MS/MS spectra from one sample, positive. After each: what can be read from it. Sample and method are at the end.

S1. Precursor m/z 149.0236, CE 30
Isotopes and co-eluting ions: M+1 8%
picco 93.034: 3 <C6H5O+ loss of C2O2>
picco 111.044: 1
picco 121.028: 25 <C7H5O2+ loss of CO>
picco 121.040: 5
picco 149.023: 100 <C8H5O3+ precursor>
ID: Composition C8H5O3+; not identified further. Estimated probability 1.00. Retention 770 s.

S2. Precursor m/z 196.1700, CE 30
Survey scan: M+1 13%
picco 81.070: 1 <C6H9+ loss of C6H13NO>
picco 84.044: 1 <C4H6NO+ loss of C8H16>
picco 95.086: 1 <C7H11+ loss of C5H11NO>
picco 196.170: 100 <C12H22NO+ precursor>
ID: Composition C12H22NO+; not identified further. Estimated probability 1.00. Retention 769 s.

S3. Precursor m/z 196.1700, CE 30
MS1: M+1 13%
picco 81.070: 1 <C6H9+ loss of C6H13NO>
picco 84.045: 1 <C4H6NO+ loss of C8H16>
picco 95.086: 1 <C7H11+ loss of C5H11NO>
picco 196.170: 100 <C12H22NO+ precursor>
ID: Composition C12H22NO+; not identified further. Estimated probability 1.00. Retention 778 s.

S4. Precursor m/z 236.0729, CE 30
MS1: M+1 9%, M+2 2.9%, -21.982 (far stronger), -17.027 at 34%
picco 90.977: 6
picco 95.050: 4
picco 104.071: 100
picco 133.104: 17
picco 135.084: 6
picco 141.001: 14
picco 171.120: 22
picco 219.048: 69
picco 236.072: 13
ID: Unknown. Retention 778 s.

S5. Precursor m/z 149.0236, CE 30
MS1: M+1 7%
picco 93.034: 3 <C6H5O+ loss of C2O2>
picco 111.044: 1
picco 121.029: 21 <C7H5O2+ loss of CO>
picco 121.039: 4
picco 136.975: 1
picco 149.024: 100 <C8H5O3+ precursor>
ID: Composition C8H5O3+; not identified further. Estimated probability 1.00. Retention 767 s.

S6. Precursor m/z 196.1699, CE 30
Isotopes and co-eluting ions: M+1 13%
picco 81.070: 1 <C6H9+ loss of C6H13NO>
picco 84.045: 1 <C4H6NO+ loss of C8H16>
picco 95.086: 1 <C7H11+ loss of C5H11NO>
picco 196.170: 100 <C12H22NO+ precursor>
ID: Composition C12H22NO+; not identified further. Estimated probability 1.00. Retention 764 s.

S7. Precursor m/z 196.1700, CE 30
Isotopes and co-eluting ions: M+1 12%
picco 81.070: 1 <C6H9+ loss of C6H13NO>
picco 84.045: 1 <C4H6NO+ loss of C8H16>
picco 95.086: 1 <C7H11+ loss of C5H11NO>
picco 196.170: 100 <C12H22NO+ precursor>
ID: Composition C12H22NO+; not identified further. Estimated probability 1.00. Retention 767 s.

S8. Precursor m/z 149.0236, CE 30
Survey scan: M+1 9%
picco 93.034: 3 <C6H5O+ loss of C2O2>
picco 111.044: 1
picco 121.029: 22 <C7H5O2+ loss of CO>
picco 121.039: 4
picco 149.024: 100 <C8H5O3+ precursor>
ID: Composition C8H5O3+; not identified further. Estimated probability 1.00. Retention 764 s.

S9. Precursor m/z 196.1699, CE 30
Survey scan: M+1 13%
picco 81.070: 1 <C6H9+ loss of C6H13NO>
picco 84.045: 1 <C4H6NO+ loss of C8H16>
picco 95.086: 1 <C7H11+ loss of C5H11NO>
picco 196.170: 100 <C12H22NO+ precursor>
ID: Composition C12H22NO+; not identified further. Estimated probability 1.00. Retention 761 s.

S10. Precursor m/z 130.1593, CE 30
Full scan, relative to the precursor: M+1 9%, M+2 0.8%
picco 74.097: 8 <C4H12N+ loss of C4H8>
picco 84.045: 3
picco 86.096: 1
picco 88.112: 53 <C5H14N+ loss of C3H6>
picco 130.159: 100 <C8H20N+ precursor>
ID: Composition C8H20N+; not identified further. Class: Organonitrogen compounds. Estimated probability 1.00. Retention 780 s.

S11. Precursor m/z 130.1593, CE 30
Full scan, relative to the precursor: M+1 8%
picco 74.097: 8 <C4H12N+ loss of C4H8>
picco 84.044: 1
picco 86.096: 1
picco 88.112: 52 <C5H14N+ loss of C3H6>
picco 130.159: 100 <C8H20N+ precursor>
ID: Composition C8H20N+; not identified further. Class: Organonitrogen compounds. Estimated probability 1.00. Retention 764 s.

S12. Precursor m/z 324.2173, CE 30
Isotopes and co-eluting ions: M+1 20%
picco 149.024: 100 <C8H5O3+ loss of C10H25NO>
picco 205.086: 13
picco 217.826: 14
picco 217.848: 14
picco 293.249: 10
ID: Composition C18H30NO4+; not identified further. Class: Benzene and substituted derivatives. Estimated probability 0.93. Retention 773 s.

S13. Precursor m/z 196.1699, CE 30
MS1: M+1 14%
picco 81.070: 1 <C6H9+ loss of C6H13NO>
picco 84.044: 1 <C4H6NO+ loss of C8H16>
picco 95.086: 1 <C7H11+ loss of C5H11NO>
picco 196.170: 100 <C12H22NO+ precursor>
ID: Composition C12H22NO+; not identified further. Estimated probability 1.00. Retention 776 s.

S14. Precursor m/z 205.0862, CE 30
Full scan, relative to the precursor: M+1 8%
picco 84.960: 2
picco 149.023: 100 <C8H5O3+ loss of C4H8>
ID: Composition C12H13O3+; not identified further. Estimated probability 1.00. Retention 776 s.
Possible structures for C12H14O4 [M+H-H2O]+ (probability): Diethyl phthalate, CCOC(=O)c1ccccc1C(=O)OCC 0.27 | something else 0.73

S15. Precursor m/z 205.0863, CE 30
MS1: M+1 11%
picco 149.023: 100 <C8H5O3+ loss of C4H8>
ID: Composition C12H13O3+; not identified further. Estimated probability 1.00. Retention 770 s.
Possible structures for C12H14O4 [M+H-H2O]+ (probability): Diethyl phthalate, CCOC(=O)c1ccccc1C(=O)OCC 0.27 | something else 0.73

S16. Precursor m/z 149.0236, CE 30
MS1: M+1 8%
picco 93.034: 3 <C6H5O+ loss of C2O2>
picco 111.044: 1
picco 121.028: 22 <C7H5O2+ loss of CO>
picco 121.039: 6
picco 149.023: 100 <C8H5O3+ precursor>
ID: Composition C8H5O3+; not identified further. Estimated probability 1.00. Retention 772 s.

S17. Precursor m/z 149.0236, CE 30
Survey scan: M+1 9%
picco 93.033: 2 <C6H5O+ loss of C2O2>
picco 99.084: 1
picco 121.028: 25 <C7H5O2+ loss of CO>
picco 121.040: 6
picco 127.977: 1
picco 149.024: 100 <C8H5O3+ precursor>
ID: Composition C8H5O3+; not identified further. Estimated probability 1.00. Retention 775 s.

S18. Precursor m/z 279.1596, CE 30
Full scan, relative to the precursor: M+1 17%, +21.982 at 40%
picco 80.948: 7
picco 149.023: 100 <C8H5O3+ loss of C8H18O>
ID: Composition C16H23O4+; not identified further. Class: Benzene and substituted derivatives. Estimated probability 1.00. Retention 770 s.
Possible structures for C16H22O4 [M+H]+ (probability): Dibutyl phthalate, CCCCOC(=O)c1ccccc1C(=O)OCCCC 0.38 | Diisobutyl phthalate, CC(C)COC(=O)c1ccccc1C(=O)OCC(C)C 0.05 | Octyl hydrogen phthalate, CCCCCCCCOC(=O)c1ccccc1C(=O)O 0.04 | something else 0.53

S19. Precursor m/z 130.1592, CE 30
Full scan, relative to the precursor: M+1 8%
picco 74.096: 10 <C4H12N+ loss of C4H8>
picco 84.044: 2
picco 88.112: 51 <C5H14N+ loss of C3H6>
picco 130.159: 100 <C8H20N+ precursor>
ID: Composition C8H20N+; not identified further. Class: Organonitrogen compounds. Estimated probability 1.00. Retention 777 s.

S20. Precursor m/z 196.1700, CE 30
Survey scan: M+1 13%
picco 81.070: 1 <C6H9+ loss of C6H13NO>
picco 84.044: 1 <C4H6NO+ loss of C8H16>
picco 95.086: 1 <C7H11+ loss of C5H11NO>
picco 196.170: 100 <C12H22NO+ precursor>
ID: Composition C12H22NO+; not identified further. Estimated probability 1.00. Retention 771 s.

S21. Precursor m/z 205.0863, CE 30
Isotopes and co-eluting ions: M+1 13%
picco 149.023: 100 <C8H5O3+ loss of C4H8>
ID: Composition C12H13O3+; not identified further. Possibly formed in the source. Estimated probability 1.00. Retention 767 s.

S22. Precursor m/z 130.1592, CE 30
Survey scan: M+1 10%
picco 74.096: 15 <C4H12N+ loss of C4H8>
picco 84.045: 2
picco 86.097: 1
picco 88.112: 53 <C5H14N+ loss of C3H6>
picco 130.159: 100 <C8H20N+ precursor>
ID: Composition C8H20N+; not identified further. Class: Organonitrogen compounds. Estimated probability 1.00. Retention 772 s.

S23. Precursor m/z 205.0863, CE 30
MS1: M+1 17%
picco 84.960: 3
picco 149.023: 100 <C8H5O3+ loss of C4H8>
ID: Composition C12H13O3+; not identified further. Estimated probability 1.00. Retention 778 s.

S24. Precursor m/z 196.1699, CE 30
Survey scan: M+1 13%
picco 81.070: 1 <C6H9+ loss of C6H13NO>
picco 84.045: 1 <C4H6NO+ loss of C8H16>
picco 95.086: 1 <C7H11+ loss of C5H11NO>
picco 196.170: 100 <C12H22NO+ precursor>
ID: Composition C12H22NO+; not identified further. Estimated probability 1.00. Retention 773 s.

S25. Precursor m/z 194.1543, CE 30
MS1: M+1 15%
picco 84.045: 1 <C4H6NO+ loss of C8H14>
picco 98.060: 2 <C5H8NO+ loss of C7H12>
picco 104.071: 1
picco 194.154: 100 <C12H20NO+ precursor>
ID: Composition C12H20NO+; not identified further. Estimated probability 0.95. Retention 761 s.

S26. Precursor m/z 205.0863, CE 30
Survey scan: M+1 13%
picco 121.029: 2
picco 149.023: 100 <C8H5O3+ loss of C4H8>
ID: Composition C12H13O3+; not identified further. Possibly formed in the source. Estimated probability 0.97. Retention 762 s.

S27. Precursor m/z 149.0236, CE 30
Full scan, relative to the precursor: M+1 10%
picco 93.034: 3 <C6H5O+ loss of C2O2>
picco 121.029: 24 <C7H5O2+ loss of CO>
picco 121.040: 5
picco 149.024: 100 <C8H5O3+ precursor>
ID: Composition C8H5O3+; not identified further. Estimated probability 1.00. Retention 777 s.

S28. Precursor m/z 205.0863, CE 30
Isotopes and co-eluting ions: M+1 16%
picco 149.023: 100 <C8H5O3+ loss of C4H8>
picco 164.921: 2
ID: Composition C12H13O3+; not identified further. Possibly formed in the source. Estimated probability 1.00. Retention 764 s.

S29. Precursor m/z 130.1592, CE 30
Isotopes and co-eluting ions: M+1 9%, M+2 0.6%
picco 74.097: 11 <C4H12N+ loss of C4H8>
picco 84.045: 1
picco 86.096: 1
picco 88.112: 52 <C5H14N+ loss of C3H6>
picco 130.159: 100 <C8H20N+ precursor>
ID: Composition C8H20N+; not identified further. Class: Organonitrogen compounds. Estimated probability 1.00. Retention 775 s.

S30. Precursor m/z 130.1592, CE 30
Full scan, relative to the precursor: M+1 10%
picco 74.096: 9 <C4H12N+ loss of C4H8>
picco 88.112: 54 <C5H14N+ loss of C3H6>
picco 130.159: 100 <C8H20N+ precursor>
ID: Composition C8H20N+; not identified further. Class: Organonitrogen compounds. Estimated probability 1.00. Retention 761 s.

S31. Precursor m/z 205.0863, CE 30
picco 90.977: 3
picco 149.023: 100 <C8H5O3+ loss of C4H8>
ID: Composition C12H13O3+; not identified further. Estimated probability 0.97. Retention 773 s.

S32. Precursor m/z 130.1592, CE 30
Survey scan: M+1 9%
picco 74.097: 14 <C4H12N+ loss of C4H8>
picco 84.044: 2
picco 86.097: 1
picco 88.112: 53 <C5H14N+ loss of C3H6>
picco 130.159: 100 <C8H20N+ precursor>
ID: Composition C8H20N+; not identified further. Class: Organonitrogen compounds. Estimated probability 1.00. Retention 767 s.

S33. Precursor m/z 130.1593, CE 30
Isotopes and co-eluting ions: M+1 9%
picco 74.097: 12 <C4H12N+ loss of C4H8>
picco 84.044: 2
picco 86.097: 1
picco 88.112: 52 <C5H14N+ loss of C3H6>
picco 130.159: 100 <C8H20N+ precursor>
ID: Composition C8H20N+; not identified further. Class: Organonitrogen compounds. Estimated probability 1.00. Retention 769 s.

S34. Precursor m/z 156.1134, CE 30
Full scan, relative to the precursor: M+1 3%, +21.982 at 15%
picco 84.081: 14 <C5H10N+ loss of C2H4N2O>
picco 111.092: 100 <C6H11N2+ loss of CH3NO>
picco 112.076: 7 <C6H10NO+ loss of CH4N2>
picco 156.113: 16 <C7H14N3O+ precursor>
ID: C7H14N3O+; most likely C7H13N3O as [M+H]+. No structure assigned. Class: Carboxylic acids and derivatives. Estimated probability 0.71. Retention 765 s.

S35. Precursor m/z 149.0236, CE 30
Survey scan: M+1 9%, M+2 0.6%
picco 93.034: 3 <C6H5O+ loss of C2O2>
picco 111.044: 1
picco 121.029: 23 <C7H5O2+ loss of CO>
picco 121.039: 5
picco 149.024: 100 <C8H5O3+ precursor>
ID: Composition C8H5O3+; not identified further. Estimated probability 1.00. Retention 761 s.

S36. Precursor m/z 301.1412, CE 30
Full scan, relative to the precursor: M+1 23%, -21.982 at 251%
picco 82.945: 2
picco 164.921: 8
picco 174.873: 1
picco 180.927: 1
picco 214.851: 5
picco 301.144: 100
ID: No annotation. Retention 778 s.

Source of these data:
Organism: Arabidopsis thaliana
MS platform: Thermo Q Exactive HF hybrid Orbitrap
Material: plant tissue
Method: lipidomics, CSH C18, positive mode
Dataset: Arabidopsis Nit1 knockout metabolomics
